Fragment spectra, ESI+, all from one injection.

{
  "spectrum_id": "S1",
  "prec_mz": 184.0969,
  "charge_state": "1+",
  "data": [[142.086, 999, "C7H12NO2+"], [125.060, 766, "C7H9O2+"], [124.076, 739, "C7H10NO+"], [110.060, 653, "C6H8NO+"], [152.071, 302, "C8H10NO2+"], [82.065, 247, "C5H8N+"], [100.076, 241, "C5H10NO+"], [184.097, 171, "precursor"], [59.049, 106, "C3H7O+"], [83.049, 94, "C5H7O+"], [97.065, 88, "C6H9O+"], [126.091, 87, "C7H12NO+"], [166.050, 78], [140.107, 49, "C8H14NO+"], [166.086, 41, "C9H12NO2+"], [111.044, 32], [166.122, 31], [112.076, 29]]
}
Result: Ion formula C9H14NO3+; adduct and structure open. RT = 69 s

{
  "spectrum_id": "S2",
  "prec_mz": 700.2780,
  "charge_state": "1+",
  "data": [[138.055, 999, "C7H8NO2+"], [204.087, 792, "C8H14NO5+"], [168.065, 400, "C8H10NO3+"], [126.055, 375, "C6H8NO2+"], [186.076, 352, "C8H12NO4+"], [144.066, 169, "C6H10NO3+"], [276.108, 101, "C11H18NO7+"], [222.097, 75, "C8H16NO6+"], [84.045, 66, "C4H6NO+"], [98.060, 41, "C5H8NO+"], [479.187, 34], [96.045, 31]]
}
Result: Likely formula C27H45N3O18 ([M+H]+, ion C27H46N3O18+). Class: Organooxygen compounds. RT = 68 s.
Ranked candidates for C27H45N3O18 [M+H]+: CC(=O)NC1C(O)OC(CO)C(OC2OC(CO)C(OC3OC(CO)C(O)C(O)C3NC(C)=O)C(OC(C)C(=O)O)C2NC(C)=O)C1O, p=47%; something else, p=53%

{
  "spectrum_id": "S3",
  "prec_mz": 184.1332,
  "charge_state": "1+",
  "data": [[142.086, 999, "C7H12NO2+"], [124.076, 755, "C7H10NO+"], [125.060, 752, "C7H9O2+"], [110.060, 676, "C6H8NO+"], [184.133, 614, "precursor"], [152.070, 291], [100.076, 257, "C5H10NO+"], [82.065, 252, "C5H8N+"], [59.049, 105, "C3H7O+"], [126.091, 100, "C7H12NO+"], [83.049, 100, "C5H7O+"], [97.065, 89, "C6H9O+"], [166.050, 89], [140.107, 47, "C8H14NO+"], [166.086, 43], [166.122, 35], [101.060, 31], [112.076, 30]]
}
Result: Ion formula C10H18NO2+; adduct and structure open. RT = 68 s

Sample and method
Source given for the study: Cyanobacteria
MS platform: Q Exactive
Preparation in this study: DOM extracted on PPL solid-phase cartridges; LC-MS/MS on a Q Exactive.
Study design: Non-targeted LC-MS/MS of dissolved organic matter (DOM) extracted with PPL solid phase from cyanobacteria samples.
Material: dissolved organic matter PPL extract
Extract: PPL solid phase extraction
Study: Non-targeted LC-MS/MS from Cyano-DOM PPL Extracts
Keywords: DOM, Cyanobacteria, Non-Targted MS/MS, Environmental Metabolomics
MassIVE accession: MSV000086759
